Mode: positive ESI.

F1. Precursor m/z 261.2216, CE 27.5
67.0551(447) C5H7+ loss of C13H22O|79.0550(558) C6H7+ loss of C12H22O|81.0706(536) C6H9+ loss of C12H20O|93.0705(767) C7H9+ loss of C11H20O|95.0862(352) C7H11+ loss of C11H18O|107.0860(496) C8H11+ loss of C10H18O|121.1015(428) C9H13+ loss of C9H16O|135.1171(336) C10H15+ loss of C8H14O|243.2111(329) C18H27+ loss of H2O|261.2216(999) precursor
Call: Composition C18H29O+; not identified further. Estimated probability 1.00.

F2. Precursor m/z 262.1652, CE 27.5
85.0894(182)|97.0654(429) C6H9O+ loss of C6H15NO4|102.0919(430) C5H12NO+ loss of C7H12O4|113.0601(290) C6H9O2+ loss of C6H15NO3|126.0916(189) C7H12NO+ loss of C5H12O4|139.0755(359) C8H11O2+ loss of C4H13NO3|172.0969(271) C8H14NO3+ loss of C4H10O2|204.1232(974) C9H18NO4+ loss of C3H6O|230.1388(258) C11H20NO4+ loss of CH4O|262.1651(999) precursor
Call: Ion formula probably C12H24NO5+. Estimated probability 0.65.

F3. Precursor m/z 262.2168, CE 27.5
105.0703(52) C8H9+ loss of C9H19NO|119.0860(37) C9H11+ loss of C8H17NO|131.0856(34) C10H11+ loss of C7H17NO|133.1014(29) C10H13+ loss of C7H15NO|145.1012(38) C11H13+ loss of C6H15NO|147.1168(54) C11H15+ loss of C6H13NO|187.1485(40) C14H19+ loss of C3H9NO|203.1800(39) C15H23+ loss of C2H5NO|244.2062(583) C17H26N+ loss of H2O|262.2167(999) precursor
Call: Composition C17H28NO+; not identified further. Estimated probability 0.99.

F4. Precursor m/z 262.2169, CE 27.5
105.0704(67) C8H9+ loss of C9H19NO|119.0858(32) C9H11+ loss of C8H17NO|131.0859(27) C10H11+ loss of C7H17NO|133.1014(25) C10H13+ loss of C7H15NO|145.1014(40) C11H13+ loss of C6H15NO|147.1170(48) C11H15+ loss of C6H13NO|187.1487(41) C14H19+ loss of C3H9NO|203.1798(33) C15H23+ loss of C2H5NO|244.2063(613) C17H26N+ loss of H2O|262.2168(999) precursor
Call: Composition C17H28NO+; not identified further. Estimated probability 0.99.

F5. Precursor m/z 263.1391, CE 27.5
56.0504(211) C3H6N+|60.0817(729) C3H10N+|104.0534(305)|130.0654(999) C9H8N+ loss of C5H11NO3|132.0446(239) C8H6NO+ loss of C6H13NO2|158.0602(960) C10H8NO+ loss of C4H11NO2|176.0709(173) C10H10NO2+ loss of C4H9NO|186.0552(490) C11H8NO2+ loss of C3H11NO|204.0658(501) C11H10NO3+ loss of C3H9N|263.1395(489) precursor
Call: Composition C14H19N2O3+; not identified further. Estimated probability 1.00.
Possible structures for C14H18N2O3 [M]+ (probability): C[N+](C)(C)C(Cc1c[nH]c2ccc(O)cc12)C(=O)[O-] (0.30) | not listed (0.70)

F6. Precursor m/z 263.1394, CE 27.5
60.0817(837) C3H10N+|120.0812(51) C8H10N+ loss of C6H9NO3|130.0654(852) C9H8N+ loss of C5H11NO3|132.0446(791) C8H6NO+ loss of C6H13NO2|148.0758(231) C9H10NO+ loss of C5H9NO2|158.0603(585) C10H8NO+ loss of C4H11NO2|176.0708(611) C10H10NO2+ loss of C4H9NO|186.0552(104) C11H8NO2+ loss of C3H11NO|204.0658(929) C11H10NO3+ loss of C3H9N|263.1394(999) precursor
Call: Composition C14H19N2O3+; not identified further. Estimated probability 1.00.
Possible structures for C14H18N2O3 [M]+ (probability): C[N+](C)(C)C(Cc1c[nH]c2ccc(O)cc12)C(=O)[O-] (0.30) | not listed (0.70)

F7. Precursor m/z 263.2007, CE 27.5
69.0707(437) C5H9+ loss of C12H18O2|93.0705(528) C7H9+ loss of C10H18O2|95.0861(414) C7H11+ loss of C10H16O2|105.0703(705) C8H9+ loss of C9H18O2|119.0858(796) C9H11+ loss of C8H16O2|133.1014(678) C10H13+ loss of C7H14O2|147.1169(999) C11H15+ loss of C6H12O2|203.1797(963) C15H23+ loss of C2H4O2|207.1380(382) C13H19O2+ loss of C4H8|263.2007(533) precursor
Call: Composition C17H27O2+; not identified further. Likely class: Prenol lipids. Estimated probability 1.00.

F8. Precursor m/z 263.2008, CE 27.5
93.0705(790) C7H9+ loss of C10H18O2|95.0861(639) C7H11+ loss of C10H16O2|104.9927(601)|105.0703(928) C8H9+ loss of C9H18O2|107.0860(530) C8H11+ loss of C9H16O2|119.0858(885) C9H11+ loss of C8H16O2|133.1014(641) C10H13+ loss of C7H14O2|147.1169(999) C11H15+ loss of C6H12O2|203.1796(952) C15H23+ loss of C2H4O2|263.1998(646) precursor
Call: Composition C17H27O2+; not identified further. Likely class: Prenol lipids. Estimated probability 1.00.

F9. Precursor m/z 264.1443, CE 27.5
95.0497(412) C6H7O+ loss of C5H15NO5|99.0447(143) C5H7O2+ loss of C6H15NO4|102.0918(462) C5H12NO+ loss of C6H10O5|113.0602(223) C6H9O2+ loss of C5H13NO4|141.0548(374) C7H9O3+ loss of C4H13NO3|142.1229(209) C8H16NO+ loss of C3H6O5|172.0971(124) C8H14NO3+ loss of C3H8O3|214.1074(145) C10H16NO4+ loss of CH6O2|232.1181(465) C10H18NO5+ loss of CH4O|264.1444(999) precursor
Call: Composition C11H22NO6+; not identified further. Estimated probability 0.98.

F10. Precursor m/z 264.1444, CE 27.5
95.0497(413) C6H7O+ loss of C5H15NO5|99.0446(147) C5H7O2+ loss of C6H15NO4|102.0919(425) C5H12NO+ loss of C6H10O5|113.0602(199) C6H9O2+ loss of C5H13NO4|141.0547(328) C7H9O3+ loss of C4H13NO3|142.1229(207) C8H16NO+ loss of C3H6O5|172.0969(106) C8H14NO3+ loss of C3H8O3|214.1078(113) C10H16NO4+ loss of CH6O2|232.1181(410) C10H18NO5+ loss of CH4O|264.1444(999) precursor
Call: Composition C11H22NO6+; not identified further. Estimated probability 0.98.

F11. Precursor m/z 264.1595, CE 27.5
69.0707(88) C5H9+ loss of C10H13NO3|79.0549(133) C6H7+ loss of C9H15NO3|91.0548(130) C7H7+ loss of C8H15NO3|97.0653(999) C6H9O+ loss of C9H13NO2|119.0495(91) C8H7O+ loss of C7H15NO2|137.0598(707) C8H9O2+ loss of C7H13NO|147.0442(68) C9H7O2+ loss of C6H15NO|189.0910(118) C12H13O2+ loss of C3H9NO|233.1173(519) C14H17O3+ loss of CH5N|264.1597(502) precursor
Call: Composition C15H22NO3+; not identified further. Estimated probability 1.00.

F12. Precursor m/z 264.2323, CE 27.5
58.0660(172) C3H8N+|81.0705(24) C6H9+ loss of C11H21NO|95.0862(21) C7H11+ loss of C10H19NO|105.0704(27) C8H9+ loss of C9H21NO|107.0859(18) C8H11+ loss of C9H19NO|133.1013(64) C10H13+ loss of C7H17NO|163.1483(36) C12H19+ loss of C5H11NO|189.1640(40) C14H21+ loss of C3H9NO|246.2213(54) C17H28N+ loss of H2O|264.2323(999) precursor
Call: Composition C17H30NO+; not identified further. Estimated probability 1.00.

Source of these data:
Source given for the study: Amorpha fruticosa
Instrument: Q Exactive
Project: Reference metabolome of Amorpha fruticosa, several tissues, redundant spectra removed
